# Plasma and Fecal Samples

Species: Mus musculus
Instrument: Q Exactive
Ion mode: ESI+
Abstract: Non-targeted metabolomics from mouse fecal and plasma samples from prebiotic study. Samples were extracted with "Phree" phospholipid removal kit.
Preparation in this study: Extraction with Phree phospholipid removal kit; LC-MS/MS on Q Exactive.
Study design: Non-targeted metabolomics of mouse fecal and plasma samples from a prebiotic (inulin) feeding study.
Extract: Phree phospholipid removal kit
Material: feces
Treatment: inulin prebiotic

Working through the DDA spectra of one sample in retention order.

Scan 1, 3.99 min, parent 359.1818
# TOP [50-100%]
182.0815 [C9H12NO3+ loss of C7H15NO4], 200.0920 [C9H14NO4+ loss of C7H13NO3], 313.1760 [C15H25N2O5+ loss of CH2O2], 341.1711 [C16H25N2O6+ loss of H2O], 359.1819 [C16H27N2O7+ precursor]
# HIGH [15-50%]
154.0865 [C8H12NO2+], 295.1656 [C15H23N2O4+ loss of CH2O2 + H2O]
# MID [4-15%]
156.0656 [C7H10NO3+], 210.0763 [C10H12NO4+ loss of C6H15NO3], 227.1029 [C10H15N2O4+ loss of C6H12O3]
Annotation: C16H27N2O7+; most likely C16H26N2O7 as [M+H]+. No structure assigned. Class: Carboxylic acids and derivatives.

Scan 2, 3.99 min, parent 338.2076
# TOP [50-100%]
320.1969 [C17H26N3O3+ loss of H2O]
# HIGH [15-50%]
161.1075 [C10H13N2+ loss of C7H15NO4], 338.2061 [C17H28N3O4+ precursor]
# MID [4-15%]
163.1232 [C10H15N2+ loss of C7H13NO4], 175.1233 [C11H15N2+ loss of C6H13NO4], 179.1181 [C10H15N2O+ loss of C7H13NO3], 274.1919 [C16H24N3O+ loss of CH2O2 + H2O]
# LOW [0-4%]
84.0814, 107.0609, 302.2473
Annotation: C17H28N3O4+; most likely C17H27N3O4 as [M+H]+. No structure assigned. Class: Carboxylic acids and derivatives.

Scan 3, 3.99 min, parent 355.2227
# TOP [50-100%]
82.0658 [C5H8N+], 84.0815 [C5H10N+], 355.2241 [C18H31N2O5+ precursor]
# HIGH [15-50%]
130.0866 [C6H12NO2+], 291.2068 [C17H27N2O2+ loss of CH2O2 + H2O], 309.2173 [C17H29N2O3+ loss of CH2O2]
# MID [4-15%]
98.0607 [C5H8NO+], 208.1335 [C12H18NO2+ loss of C6H13NO3], 242.1004, 274.1804 [C17H24NO2+ loss of CH7NO3]
Annotation: Ion formula C18H31N2O5+; adduct and structure open. Another ion of the same compound would help confirm this.

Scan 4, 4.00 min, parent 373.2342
# TOP [50-100%]
84.0815 [C5H10N+], 355.2236 [C18H31N2O5+ loss of H2O]
# HIGH [15-50%]
82.0658 [C5H8N+], 130.0865 [C6H12NO2+], 147.1129 [C6H15N2O2+], 291.2069 [C17H27N2O2+ loss of CH6O4], 309.2175 [C17H29N2O3+ loss of CH2O2 + H2O], 373.2335 [C18H33N2O6+ precursor]
# MID [4-15%]
214.1075 [C10H16NO4+ loss of C8H17NO2], 355.2647
Annotation: C18H33N2O6+; most likely C18H32N2O6 as [M+H]+. No structure assigned.

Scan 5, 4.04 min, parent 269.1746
# TOP [50-100%]
135.0807 [C9H11O+ loss of C6H14O3], 179.1069 [C11H15O2+ loss of C4H10O2], 215.1432 [C15H19O+ loss of 3 H2O], 233.1537 [C15H21O2+ loss of 2 H2O]
# HIGH [15-50%]
107.0860 [C8H11+ loss of C7H14O4], 173.1327 [C13H17+ loss of C2H8O4], 187.1483 [C14H19+ loss of CH6O4], 191.1432 [C13H19O+ loss of C2H6O3], 251.1637 [C15H23O3+ loss of H2O], 269.1730 [C15H25O4+ precursor]
Annotation: Ion formula C15H25O4+; adduct and structure open.

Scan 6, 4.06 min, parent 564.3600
# TOP [50-100%]
89.0603 [C4H9O2+ from *CCOCCO], 133.0862 [C6H13O3+ from *CCOCCOCCO]
# HIGH [15-50%]
177.1124 [C8H17O4+ from *CCOCCOCCOCCO]
# MID [4-15%]
87.0447 [C4H7O2+], 131.0706 [C6H11O3+], 547.3329 [C24H51O13+ loss of NH3]
# LOW [0-4%]
117.0913 [C6H13O2+], 175.0968 [C8H15O4+], 221.1386 [C10H21O5+ from *CCOCCOCCOCCOCCO], 283.1755
Annotation: dodecaethylene glycol, C24H50O13, [M+NH4]+, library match (level 2). SMILES O(CCOCCOCCOCCO)CCOCCOCCOCCOCCOCCOCCOCCO. Class: Organic oxygen compounds > Organooxygen compounds.

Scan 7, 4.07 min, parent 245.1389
# TOP [50-100%]
121.1015 [C9H13+ loss of C3H8O5], 163.1483, 245.1392 [C12H21O5+ precursor]
# HIGH [15-50%]
93.0705 [C7H9+ loss of C5H12O5], 107.0860 [C8H11+ loss of C4H10O5], 135.1170 [C10H15+ loss of C2H6O5], 139.1119 [C9H15O+ loss of C3H6O4], 163.1119 [C11H15O+ loss of CH6O4], 209.1537, 227.1286 [C12H19O4+ loss of H2O]
Annotation: C12H21O5+; most likely C12H20O5 as [M+H]+. No structure assigned.
Chance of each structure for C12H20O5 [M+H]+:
- Pandangolide 1a, CC1CCCCCC(O)C(=O)C(O)CC(=O)O1, p=0.06
- 6-[5-(carboxymethyl)oxolan-2-yl]hexanoic acid, O=C(O)CCCCCC1CCC(CC(=O)O)O1, p=0.05
- O=C(O)CCCCCCCC1OC(=O)CC1O, p=0.03
- none of these, p=0.86

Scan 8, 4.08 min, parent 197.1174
# TOP [50-100%]
135.1170 [C10H15+ loss of CH2O3], 179.1068 [C11H15O2+ loss of H2O], 197.1174 [C11H17O3+ precursor]
# HIGH [15-50%]
107.0860 [C8H11+ loss of C3H6O3], 133.1014 [C10H13+ loss of CH2O2 + H2O], 161.0962 [C11H13O+ loss of 2 H2O]
# MID [4-15%]
93.0704 [C7H9+ loss of C4H8O3], 137.0599 [C8H9O2+ loss of C3H8O], 151.0756 [C9H11O2+ loss of C2H6O], 179.0717
Annotation: Level 2: Loliolide | C11H16O3 | [M+H]+ | CC1(C)CC(O)CC2(C)OC(=O)C=C12. (Benzofurans)

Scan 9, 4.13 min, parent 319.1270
# TOP [50-100%]
319.1269 [C14H20N2NaO5+ precursor]
# HIGH [15-50%]
188.0321 [C8H7NNaO3+ loss of C6H13NO2], 206.0427 [C8H9NNaO4+ loss of C6H11NO]
# MID [4-15%]
151.0393 [C8H7O3+ loss of C6H13N2NaO2], 177.0548 [C10H9O3+ loss of C4H11N2NaO2], 273.1218 [C13H18N2NaO3+ loss of CH2O2], 301.1163 [C14H18N2NaO4+ loss of H2O]
# LOW [0-4%]
84.0814 [C5H10N+], 149.0600 [C9H9O2+ loss of C5H11N2NaO3], 222.1102 [C10H17NNaO3+ loss of C4H3NO2]
Annotation: C14H20N2NaO5+; most likely C14H20N2O5 as [M+Na]+. No structure assigned. Class: Carboxylic acids and derivatives.
Chance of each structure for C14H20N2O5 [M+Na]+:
- CCC(C)C(NC(=O)CCCN1C(=O)C=CC1=O)C(=O)O (in silico), p=0.06
- CC(C)CC(NC(=O)CCCN1C(=O)C=CC1=O)C(=O)O (in silico), p=0.05
- none of these, p=0.89

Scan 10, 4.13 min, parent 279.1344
# TOP [50-100%]
233.1288 [C13H17N2O2+ loss of CH2O2]
# HIGH [15-50%]
165.0661 [C8H9N2O2+ loss of C6H10O2], 205.1339 [C12H17N2O+ loss of C2H2O3]
# MID [4-15%]
98.0970 [C6H12N+ loss of C8H7NO4], 108.0449 [C6H6NO+ loss of C8H13NO3], 120.0447 [C7H6NO+ loss of C7H13NO3], 148.0395 [C8H6NO2+ loss of C6H13NO2], 149.0712 [C8H9N2O+ loss of C6H10O3], 177.0661 [C9H9N2O2+ loss of C5H10O2], 279.1327 [C14H19N2O4+ precursor]
Annotation: Ion formula C14H19N2O4+; adduct and structure open. Class: Carboxylic acids and derivatives.

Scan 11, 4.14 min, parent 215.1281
# TOP [50-100%]
133.1015 [C10H13+ loss of CH6O4], 151.1120 [C10H15O+ loss of CH2O2 + H2O], 215.1281 [C11H19O4+ precursor]
# HIGH [15-50%]
91.0549 [C7H7+ loss of C4H12O4], 109.1017 [C8H13+ loss of C3H6O4], 161.0963
# MID [4-15%]
105.0704 [C8H9+ loss of C3H10O4], 107.0860 [C8H11+ loss of C3H8O4], 179.1069, 197.1174
Annotation: Tentative: 2-Undecenedioic acid (C11H18O4, [M+H]+), O=C(O)C=CCCCCCCCC(=O)O, or a close isomer.

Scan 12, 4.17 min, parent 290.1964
# TOP [50-100%]
254.1753 [C14H24NO3+ loss of 2 H2O]
# HIGH [15-50%]
236.1647 [C14H22NO2+ loss of 3 H2O], 272.1857 [C14H26NO4+ loss of H2O]
# MID [4-15%]
81.0706 [C6H9+], 106.0504 [C3H8NO3+ loss of C11H20O2], 147.1171 [C11H15+ loss of C3H13NO5], 175.1119 [C12H15O+ loss of C2H13NO4], 208.1334 [C12H18NO2+ loss of C2H10O3], 226.1443 [C12H20NO3+ loss of C2H8O2], 272.1507
Annotation: C14H28NO5+; most likely C14H27NO5 as [M+H]+. No structure assigned.

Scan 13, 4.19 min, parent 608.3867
# TOP [50-100%]
89.0604 [C4H9O2+], 133.0862 [C6H13O3+]
# HIGH [15-50%]
177.1124 [C8H17O4+]
# MID [4-15%]
86.0971, 87.0447 [C4H7O2+], 131.0705, 591.3597
# LOW [0-4%]
175.0968, 221.1386 [C10H21O5+], 245.1864
Annotation: [M+NH4]+ of C26H54O14. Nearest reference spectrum HO-PEG13-OH, O(CCOCCOCCO)CCOCCOCCOCCOCCOCCOCCOCCOCCOCCO; the fit is partial, so an isomer is as likely.

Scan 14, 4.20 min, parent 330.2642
# TOP [50-100%]
330.2639 [C18H36NO4+ precursor]
# HIGH [15-50%]
294.2429 [C18H32NO2+ loss of 2 H2O], 312.2534 [C18H34NO3+ loss of H2O]
# MID [4-15%]
130.1229 [C7H16NO+]
# LOW [0-4%]
81.0706 [C6H9+], 86.0970 [C5H12N+], 95.0861 [C7H11+], 149.1327 [C11H17+ loss of C7H19NO4], 210.1492, 268.2273 [C16H30NO2+ loss of C2H6O2]
Annotation: C18H36NO4+; most likely C18H35NO4 as [M+H]+. No structure assigned.

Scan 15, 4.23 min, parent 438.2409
# TOP [50-100%]
147.0443 [C9H7O2+], 204.1023 [C12H14NO2+], 292.2022 [C16H26N3O2+ loss of C9H6O2], 438.2400 [C25H32N3O4+ precursor]
# HIGH [15-50%]
275.1758 [C16H23N2O2+ loss of C9H9NO2]
# MID [4-15%]
84.0815, 203.1182 [C12H15N2O+], 218.1180, 221.1287 [C12H17N2O2+], 274.1916 [C16H24N3O+ loss of C9H8O3]
Annotation: Level 3: C25H31N3O4 | [M+H]+ | Dicoumaroyl Spermidine or isomer | C(=Cc1ccc(O)cc1)C(=O)NCCCNCCCCNC(=O)C=Cc1ccc(O)cc1

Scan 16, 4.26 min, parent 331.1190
# TOP [50-100%]
149.0600 [C9H9O2+ loss of C9H10O4]
# HIGH [15-50%]
123.0444 [C7H7O2+], 313.1075 [C18H17O5+ loss of H2O]
# MID [4-15%]
84.0815, 161.0600 [C10H9O2+ loss of C8H10O4], 165.0550 [C9H9O3+ loss of C9H10O3], 295.0968 [C18H15O4+ loss of 2 H2O], 331.1223 [C18H19O6+ precursor]
# LOW [0-4%]
86.0971, 124.0760
Annotation: C18H19O6+; most likely C18H18O6 as [M+H]+. No structure assigned.
Chance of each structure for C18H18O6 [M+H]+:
- 3,4-bis[(3,4-dihydroxyphenyl)methyl]oxolan-2-one, O=C1OCC(Cc2ccc(O)c(O)c2)C1Cc1ccc(O)c(O)c1, p=0.13
- O=C1OCC(Cc2cc(O)cc(O)c2)C1Cc1cc(O)cc(O)c1 (in silico), p=0.06
- none of these, p=0.81

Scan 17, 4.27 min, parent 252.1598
# TOP [50-100%]
206.1542 [C13H20NO+ loss of CH2O2], 252.1597 [C14H22NO3+ precursor]
# HIGH [15-50%]
234.1491 [C14H20NO2+ loss of H2O]
# MID [4-15%]
101.0604 [C5H9O2+ loss of C9H13NO], 208.1528
# LOW [0-4%]
84.0815, 120.0811 [C8H10N+ loss of C6H12O3], 149.0838, 206.1184 [C12H16NO2+ loss of C2H6O], 224.1293
Annotation: C14H22NO3+; most likely C14H21NO3 as [M+H]+. No structure assigned.
Chance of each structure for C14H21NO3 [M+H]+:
- CC(C)CC(NCCc1ccc(O)cc1)C(=O)O, p=0.10
- 8-(5-hydroxy-6-methyl-2-pyridinyl)octanoic acid, Cc1nc(CCCCCCCC(=O)O)ccc1O, p=0.06
- 2-[(2-hydroxy-2-phenylethyl)amino]-4-methylpentanoic acid, CC(C)CC(NCC(O)c1ccccc1)C(=O)O, p=0.05
- none of these, p=0.79

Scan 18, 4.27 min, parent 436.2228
# TOP [50-100%]
348.1234 [C21H18NO4+ loss of C4H12N2], 436.2238 [C25H30N3O4+ precursor]
# HIGH [15-50%]
291.0654 [C18H11O4+ loss of C7H19N3], 419.1971 [C25H27N2O4+ loss of NH3]
# MID [4-15%]
145.0286 [C9H5O2+], 146.0364, 203.0943, 265.0860 [C17H13O3+ loss of C8H17N3O], 290.0812 [C18H12NO3+ loss of C7H18N2O], 347.1395 [C21H19N2O3+ loss of C4H11NO]
Annotation: C25H30N3O4+; most likely C25H29N3O4 as [M+H]+. No structure assigned.
Chance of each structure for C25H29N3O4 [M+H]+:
- Cadabicine, O=C1C=Cc2ccc(O)c(c2)Oc2ccc(cc2)C=CC(=O)NCCCNCCCCN1, p=0.28
- O=C1C=Cc2ccc(cc2)Oc2cc(ccc2O)C=CC(=O)NCCCNCCCCN1 (in silico), p=0.08
- none of these, p=0.64

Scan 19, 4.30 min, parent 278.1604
# TOP [50-100%]
197.1174 [C11H17O3+ loss of CH7NO3], 215.1280 [C11H19O4+ loss of CH5NO2]
# HIGH [15-50%]
225.1123 [C12H17O4+ loss of 2 H2O + NH3]
# MID [4-15%]
125.0964 [C8H13O+ loss of C4H11NO5], 127.1120 [C8H15O+ loss of C4H9NO5], 133.1014 [C10H13+ loss of C2H11NO6], 153.0911 [C9H13O2+ loss of C3H11NO4], 171.1017 [C9H15O3+ loss of C3H9NO3], 179.1069 [C11H15O2+ loss of CH9NO4], 189.1123 [C9H17O4+ loss of C3H7NO2]
Annotation: C12H24NO6+; most likely C12H20O6 as [M+NH4]+. No structure assigned.
Chance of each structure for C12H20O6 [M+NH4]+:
- O=C(O)CCCCCCCC(=O)CC(O)C(=O)O (in silico), p=0.14
- 8-[(2S,4S)-2,4-dihydroxy-3-oxooxolan-2-yl]octanoic acid, O=C(O)CCCCCCCC1(O)OCC(O)C1=O, p=0.09
- none of these, p=0.77

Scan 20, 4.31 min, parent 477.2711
# TOP [50-100%]
116.0710 [C5H10NO2+], 120.0811 [C8H10N+], 187.1443 [C9H19N2O2+], 215.1393 [C10H19N2O3+], 263.1392 [C14H19N2O3+]
# MID [4-15%]
86.0971 [C5H12N+], 101.0715 [C4H9N2O+], 317.1863 [C18H25N2O3+ loss of C6H12N2O3], 362.2076 [C19H28N3O4+ loss of C5H9NO2]
# LOW [0-4%]
142.1229
Annotation: C24H37N4O6+; most likely C24H36N4O6 as [M+H]+. No structure assigned. Class: Polypeptides.
Chance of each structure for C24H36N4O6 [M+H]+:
- CCC(C)C(NC(=O)C(N)C(C)O)C(=O)NC(Cc1ccccc1)C(=O)N1CCCC1C(=O)O (in silico), p=0.19
- CC(C)CC(NC(=O)C(N)C(C)O)C(=O)NC(Cc1ccccc1)C(=O)N1CCCC1C(=O)O (in silico), p=0.03
- none of these, p=0.78

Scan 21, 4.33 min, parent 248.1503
# TOP [50-100%]
167.1069 [C10H15O2+ loss of CH7NO3]
# HIGH [15-50%]
195.1019 [C11H15O3+ loss of 2 H2O + NH3], 213.1124 [C11H17O4+ loss of H2O + NH3]
# MID [4-15%]
95.0862 [C7H11+ loss of C4H11NO5], 121.1016 [C9H13+ loss of C2H9NO5], 139.1120 [C9H15O+ loss of C2H7NO4], 149.0964 [C10H13O+ loss of CH9NO4], 177.0913 [C11H13O2+ loss of H9NO3]
# LOW [0-4%]
111.0445 [C6H7O2+ loss of C5H15NO3], 133.1014 [C10H13+ loss of CH9NO5]
Annotation: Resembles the [M+NH4]+ spectrum of 4-Oxododecanedioic acid (O=C(O)CCCCCCCC(=O)CCC(=O)O, m/z 262.1649); the precursor differs by -CH2. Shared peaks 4, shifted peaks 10. Ion C11H22NO5+, neutral C11H18O5. The link is tentative.

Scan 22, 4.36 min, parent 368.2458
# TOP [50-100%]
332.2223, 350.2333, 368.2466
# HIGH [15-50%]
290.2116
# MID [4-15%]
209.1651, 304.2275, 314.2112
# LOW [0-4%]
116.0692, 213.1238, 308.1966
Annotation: Unknown.

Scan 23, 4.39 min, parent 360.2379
# TOP [50-100%]
86.0971 [C5H12N+], 132.1022 [C6H14NO2+], 342.2282 [C18H32NO5+ loss of H2O], 360.2388 [C18H34NO6+ precursor]
# HIGH [15-50%]
147.1172 [C11H15+], 184.1335 [C10H18NO2+ loss of C8H16O4], 202.1442 [C10H20NO3+ loss of C8H14O3], 306.2089, 324.2194 [C18H30NO4+ loss of 2 H2O], 324.2895
Annotation: C18H34NO6+; most likely C18H33NO6 as [M+H]+. No structure assigned.

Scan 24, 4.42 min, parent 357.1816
# TOP [50-100%]
357.1819 [C20H25N2O4+ precursor]
# HIGH [15-50%]
96.0450 [C5H6NO+], 105.0704 [C8H9+], 130.0866 [C6H12NO2+]
# MID [4-15%]
86.0971 [C5H12N+], 89.0604, 103.0548 [C8H7+], 133.0863, 216.1390 [C14H18NO+ loss of C6H7NO3], 234.1491 [C14H20NO2+ loss of C6H5NO2]
Annotation: Ion C20H25N2O4+; neutral C20H24N2O4, RDBE 10; structure open.

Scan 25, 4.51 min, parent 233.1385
# TOP [50-100%]
133.1015 [C10H13+ loss of CH8O5], 151.1120 [C10H15O+ loss of CH6O4]
# HIGH [15-50%]
91.0549 [C7H7+ loss of C4H14O5], 109.1017 [C8H13+ loss of C3H8O5], 161.0964 [C11H13O+ loss of H8O4], 169.1225 [C10H17O2+ loss of CH2O2 + H2O], 179.1069 [C11H15O2+ loss of 3 H2O], 215.1280 [C11H19O4+ loss of H2O]
# MID [4-15%]
107.0860 [C8H11+ loss of C3H10O5], 197.1175 [C11H17O3+ loss of 2 H2O]
Annotation: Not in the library, but it fragments like Hydroxysebacic acid (O=C(O)CCCCCCC(O)CC(=O)O) offset by +14.0157 = +CH2. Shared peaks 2, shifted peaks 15. That gives C11H20O5 ([M+H]+). Reads as one more CH2 (methylated form or homolog). The link is tentative.

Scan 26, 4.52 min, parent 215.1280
# TOP [50-100%]
133.1014 [C10H13+ loss of CH6O4], 151.1119 [C10H15O+ loss of CH2O2 + H2O]
# HIGH [15-50%]
91.0548 [C7H7+ loss of C4H12O4], 107.0860 [C8H11+ loss of C3H8O4], 109.1016 [C8H13+ loss of C3H6O4], 161.0963, 179.1068, 215.1280 [C11H19O4+ precursor]
# MID [4-15%]
105.0704 [C8H9+ loss of C3H10O4], 169.1225
Annotation: [M+H]+ of C11H18O4. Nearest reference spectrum 2-Undecenedioic acid, C(=O)(O)CCCCCCCC=CC(=O)O; the fit is partial, so an isomer is as likely. In shorthand, FA 11:2;O2. (Fatty Acyls) Co-elutes with 25, which gives this ion as a fragment: possibly formed in the source.

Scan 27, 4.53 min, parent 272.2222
# TOP [50-100%]
254.2118 [C15H28NO2+ loss of H2O], 272.2224 [C15H30NO3+ precursor]
# MID [4-15%]
222.1855 [C14H24NO+ loss of CH6O2], 226.1433, 254.1401
# LOW [0-4%]
81.0707, 82.0658 [C5H8N+ loss of C10H22O3], 84.0816 [C5H10N+ loss of C10H20O3], 95.0862 [C7H11+ loss of C8H19NO3], 121.1015
Annotation: C15H30NO3+; most likely C15H29NO3 as [M+H]+. No structure assigned.
Chance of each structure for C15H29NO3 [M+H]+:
- COC(=O)CCCCCCCC1CCC(O)C(C)N1, p=0.06
- CCCCCC(O)C=CCNCCCCCC(=O)O, p=0.04
- none of these, p=0.90

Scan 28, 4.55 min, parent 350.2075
# TOP [50-100%]
84.0815 [C5H10N+], 304.2021 [C17H26N3O2+ loss of CH2O2]
# HIGH [15-50%]
86.0971 [C5H12N+], 350.2057 [C18H28N3O4+ precursor]
# MID [4-15%]
137.0712 [C7H9N2O+], 176.1073 [C11H14NO+ loss of C7H14N2O3], 193.1338 [C11H17N2O+ loss of C7H11NO3], 221.1288 [C12H17N2O2+ loss of C6H11NO2], 276.2072 [C16H26N3O+ loss of C2H2O3], 286.1916 [C17H24N3O+ loss of CH2O2 + H2O]
Annotation: Ion formula probably C18H28N3O4+.

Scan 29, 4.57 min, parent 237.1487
# TOP [50-100%]
95.0862 [C7H11+ loss of C7H10O3], 191.1430 [C13H19O+ loss of CH2O2], 237.1475 [C14H21O3+ precursor]
# HIGH [15-50%]
81.0706 [C6H9+ loss of C8H12O3], 93.0705 [C7H9+ loss of C7H12O3], 107.0861 [C8H11+ loss of C6H10O3], 173.1328 [C13H17+ loss of CH2O2 + H2O], 177.1276 [C12H17O+ loss of C2H4O2], 201.1277 [C14H17O+ loss of 2 H2O], 219.1378 [C14H19O2+ loss of H2O]
Annotation: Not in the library, but it fragments like 3a-hydroxy-3,5a,9-trimethyl-2H,3H,3aH,4H,5H,5aH,6H,7H,8H,9bH-naphtho[1,2-b]furan-2-one (CC1=C2C3OC(=O)C(C)C3(O)CCC2(C)CCC1) offset by -14.0157 = -CH2. 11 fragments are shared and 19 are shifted. That gives C14H20O3 ([M+H]+). The formula is firmer than the structure.

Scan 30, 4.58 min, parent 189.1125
# TOP [50-100%]
97.1017 [C7H13+ loss of C2H4O4], 125.0963 [C8H13O+ loss of CH2O2 + H2O]
# HIGH [15-50%]
83.0862 [C6H11+ loss of C3H6O4], 107.0859 [C8H11+ loss of CH6O4], 189.1123 [C9H17O4+ precursor]
# MID [4-15%]
79.0549 [C6H7+ loss of C3H10O4], 81.0705 [C6H9+ loss of C3H8O4], 135.0806 [C9H11O+ loss of 3 H2O], 153.0911 [C9H13O2+ loss of 2 H2O], 171.1016 [C9H15O3+ loss of H2O]
Annotation: Neutral formula C9H16O4 ([M+H]+); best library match Azelaic acid, SMILES O=C(O)CCCCCCCC(=O)O. In shorthand, FA 9:1;O2.
